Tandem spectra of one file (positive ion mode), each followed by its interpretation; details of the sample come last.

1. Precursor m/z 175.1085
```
86.095:28%
100.040:5% = C4H6NO2+ (C3H9NO lost)
115.042:5%
128.952:4%
129.102:65% = C6H13N2O+ (CH2O2 lost)
132.102:100% = C6H14NO2+ (HNCO lost)
134.103:3%
149.010:8%
156.104:9%
157.100:7%
```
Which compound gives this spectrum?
Likely formula C7H14N2O3 ([M+H]+, ion C7H15N2O3+). Likely class: Carboxylic acids and derivatives. Confidence 0.98. Elutes at 2.0 min.
Ranked candidates for C7H14N2O3 [M+H]+: CC(C)CC(NC(N)=O)C(=O)O, p=43%; 2-(carbamoylamino)-3-methylpentanoic acid, CCC(C)C(NC(N)=O)C(=O)O, p=9%; something else, p=48%

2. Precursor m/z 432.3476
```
105.070:4%
111.073:3%
133.065:3%
133.087:6%
137.097:4%
143.020:5%
146.023:5%
147.082:3%
147.117:3%
150.129:4%
159.089:9%
161.129:5%
173.123:7%
175.072:5%
200.143:4% = C14H18N+
212.123:4%
229.175:4%
255.214:4%
273.230:4%
279.223:4%
325.187:4%
340.185:4%
395.256:4%
397.312:12%
398.319:4%
412.281:3%
412.318:5%
413.306:7%
414.229:6%
414.335:100% = C27H44NO2+ (H2O lost)
414.474:3%
415.334:24%
416.343:8%
430.274:8%
430.321:4%
432.350:25% = precursor
```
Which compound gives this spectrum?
The ion is C27H46NO3+. Confidence 0.99. Elutes at 4.1 min.

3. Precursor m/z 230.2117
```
85.101:3% = C6H13+ (C7H15NO2 lost)
86.890:2%
90.060:6%
145.100:3%
174.190:3%
184.206:6% = C12H26N+ (CH2O2 lost)
185.214:2%
194.161:3%
202.217:26% = C12H28NO+ (CO lost)
212.200:16% = C13H26NO+ (H2O lost)
212.243:5%
213.209:8%
214.823:3%
230.212:100% = precursor
```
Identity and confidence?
Likely formula C13H27NO2 ([M+H]+, ion C13H28NO2+). Confidence 0.91. Elutes at 5.2 min.

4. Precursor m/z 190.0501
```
75.054:9%
86.098:10%
118.071:7%
128.051:24%
132.103:20%
139.986:8%
143.113:27%
145.908:9%
146.060:100% = C9H8NO+ (CO2 lost)
158.042:11%
160.037:6%
167.078:9%
171.114:7%
172.100:7%
173.088:6%
175.025:5%
```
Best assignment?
Likely formula C10H7NO3 ([M+H]+, ion C10H8NO3+). Confidence 0.94. Elutes at 0.9 min.
Ranked candidates for C10H7NO3 [M+H]+: O=C(O)c1ccc(O)c2ncccc12, p=13%; something else, p=87%

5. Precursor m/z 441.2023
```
117.035:4%
145.028:22% = C9H5O2+
146.031:3%
149.058:3%
177.055:100% = C10H9O3+ feruloyl acylium
177.112:2%
178.059:13%
248.128:3% = C14H18NO3+ from *CCCCNC(=O)C=Cc1ccc(O)c(OC)c1
265.155:37% = C14H21N2O3+ from *NCCCCNC(=O)C=Cc1ccc(O)c(OC)c1
266.161:8%
291.135:6%
441.202:28% = precursor
```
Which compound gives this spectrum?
Neutral formula C24H28N2O6 ([M+H]+); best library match Diferuloyl putrescine, SMILES COc1cc(C=CC(=O)NCCCCNC(=O)C=Cc2ccc(O)c(OC)c2)ccc1O. Compound class: Benzenoids / Phenols. Elutes at 3.6 min.

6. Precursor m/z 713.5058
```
86.096:25% = C5H12N+
87.043:7% = C4H7O2+
102.054:9% = C4H8NO2+
185.163:4%
199.181:38% = C11H23N2O+
200.179:3%
223.205:4%
227.176:36%
228.179:7%
231.170:39% = C11H23N2O3+
232.173:3%
240.232:9% = C15H30NO+
241.236:3%
243.145:3%
258.241:3%
324.250:3%
342.264:19% = C19H36NO4+
343.271:3%
344.208:3%
344.255:100% = C17H34N3O4+
345.256:16%
352.250:3%
370.260:74% = C23H34N2O2+•
371.262:22%
372.258:3%
483.343:44% = C26H47N2O6+
484.345:12%
596.428:63%
597.427:23% = C36H57N2O5+ (CH12N2O4 lost)
598.430:4%
695.494:9% = C37H67N4O8+ (H2O lost)
709.953:5%
710.456:6%
711.383:7%
711.462:3%
713.506:14% = precursor
```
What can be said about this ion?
Likely formula C37H68N4O9 ([M+H]+, ion C37H69N4O9+). Likely class: Carboxylic acids and derivatives. Confidence 0.99. Elutes at 6.4 min.

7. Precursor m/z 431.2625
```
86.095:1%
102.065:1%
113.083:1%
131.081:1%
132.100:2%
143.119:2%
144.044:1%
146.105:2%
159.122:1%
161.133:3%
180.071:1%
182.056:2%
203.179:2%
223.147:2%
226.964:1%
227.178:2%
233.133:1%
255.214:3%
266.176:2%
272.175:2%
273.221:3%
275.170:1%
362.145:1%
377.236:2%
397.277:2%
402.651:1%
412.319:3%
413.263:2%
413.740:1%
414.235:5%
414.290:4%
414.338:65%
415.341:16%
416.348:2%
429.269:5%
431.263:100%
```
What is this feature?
No annotation. Elutes at 4.1 min.

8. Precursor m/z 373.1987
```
79.056:7%
95.082:5%
109.100:4% = C8H13+
119.085:4% = C9H11+
127.046:6%
131.086:6% = C10H11+
146.109:6%
148.125:10%
159.111:4%
163.071:5%
171.115:6%
184.116:7%
185.133:5% = C14H17+ (C6H13NaO5 lost)
199.044:5%
210.067:7%
211.044:5%
215.183:5%
233.078:5% = C11H14NaO4+ (C9H16O lost)
233.155:9%
233.193:6%
237.091:6%
250.106:6%
256.142:6%
266.246:5%
271.132:6% = C17H19O3+ (C3H11NaO2 lost)
272.178:6%
273.146:100% = C15H22NaO3+ (C5H8O2 lost)
276.182:5%
287.978:8%
309.147:5%
309.984:6%
335.278:6%
338.306:6%
355.286:5%
356.267:4%
373.197:37% = precursor
```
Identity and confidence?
The ion is C20H30NaO5+. Confidence 0.90. Elutes at 5.0 min.

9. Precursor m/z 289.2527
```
81.070:13% = C6H9+
83.086:6% = C6H11+
93.069:9%
95.086:17% = C7H11+ (C13H22O lost)
97.100:4% = C7H13+ (C13H20O lost)
105.071:4%
107.085:11% = C8H11+ (C12H22O lost)
109.100:22% = C8H13+ (C12H20O lost)
119.086:13% = C9H11+ (C11H22O lost)
121.100:19% = C9H13+ (C11H20O lost)
123.118:13% = C9H15+ (C11H18O lost)
125.096:7% = C8H13O+ (C12H20 lost)
133.100:7% = C10H13+ (C10H20O lost)
135.116:13% = C10H15+ (C10H18O lost)
137.136:4%
139.114:4%
145.102:7% = C11H13+ (C9H20O lost)
147.115:7%
149.134:26%
150.134:4%
151.147:3% = C11H19+ (C9H14O lost)
159.116:3% = C12H15+ (C8H18O lost)
161.132:13% = C12H17+ (C8H16O lost)
163.149:21%
173.130:5%
175.148:16% = C13H19+ (C7H14O lost)
176.153:4%
189.165:8% = C14H21+ (C6H12O lost)
201.164:6% = C15H21+ (C5H12O lost)
203.178:4%
215.182:8%
229.197:5%
231.212:18%
271.241:55% = C20H31+ (H2O lost)
272.246:9%
289.252:100% = precursor
```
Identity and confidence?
The ion is C20H33O+. Confidence 1.00. Elutes at 6.0 min.

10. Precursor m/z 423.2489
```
83.084:3%
86.096:38% = C5H12N+
136.077:6%
147.046:3%
182.081:6% = C9H12NO3+
196.169:7% = C12H22NO+
214.180:100% = C12H24NO2+
215.182:9%
242.176:85% = C13H24NO3+ (C9H11NO3 lost)
243.180:8%
245.155:2%
323.087:2%
421.290:4%
```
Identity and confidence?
Likely formula C22H34N2O6 ([M+H]+, ion C22H35N2O6+). Confidence 0.98. Elutes at 3.8 min.
Ranked candidates for C22H34N2O6 [M+H]+: CCCCC(O)CC(=O)NC(C(=O)NC(Cc1ccc(O)cc1)C(=O)O)C(C)CC (in silico), p=6%; CCCCC(O)CC(=O)NC(CC(C)C)C(=O)NC(Cc1ccc(O)cc1)C(=O)O (in silico), p=4%; something else, p=90%

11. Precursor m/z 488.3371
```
110.060:1%
119.085:1%
120.066:1%
121.064:2% = C8H9O+
135.082:1%
147.082:1%
147.117:1%
149.132:2% = C11H17+
157.099:1%
161.098:2%
161.133:7% = C12H17+
162.136:1%
171.119:2%
173.134:1%
175.145:1%
178.122:1%
231.176:1%
253.196:1%
271.206:14% = C19H27O+
272.210:2%
309.261:1%
381.279:7% = C26H37O2+ (C3H9NO3 lost)
382.283:2%
383.291:1%
399.290:2% = C26H39O3+ (C3H7NO2 lost)
410.307:12%
411.309:4%
412.316:1%
428.316:34% = C27H42NO3+ (C2H4O2 lost)
429.322:12%
430.332:3% = C27H44NO3+ (C2H2O2 lost)
431.338:1%
441.299:2% = C28H41O4+ (CH5NO lost)
470.326:8% = C29H44NO4+ (H2O lost)
471.327:3%
488.336:100% = precursor
```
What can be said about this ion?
Likely formula C29H45NO5 ([M+H]+, ion C29H46NO5+). Likely class: Steroids and steroid derivatives. Confidence 0.95. Elutes at 4.4 min.

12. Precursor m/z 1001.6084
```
450.293:3%
490.315:19%
491.321:14% = C25H47O9+
492.329:7% = C26H47NNaO6+
493.336:3%
494.284:3%
512.298:100% = C28H43NNaO6+
513.302:28%
514.313:22% = C28H45NNaO6+
515.315:5%
1001.596:8% = precursor
```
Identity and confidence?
The ion is C56H86N2NaO12+. Likely class: Steroids and steroid derivatives. Another ion of the same compound would help confirm this. Confidence 0.97. Elutes at 4.5 min.

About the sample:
Sample origin: Homo sapiens
Acquired on: maXis impact HD
Sample: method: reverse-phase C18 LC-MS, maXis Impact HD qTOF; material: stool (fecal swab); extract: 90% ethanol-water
Project: American Gut Phase 1 - Metabolomics
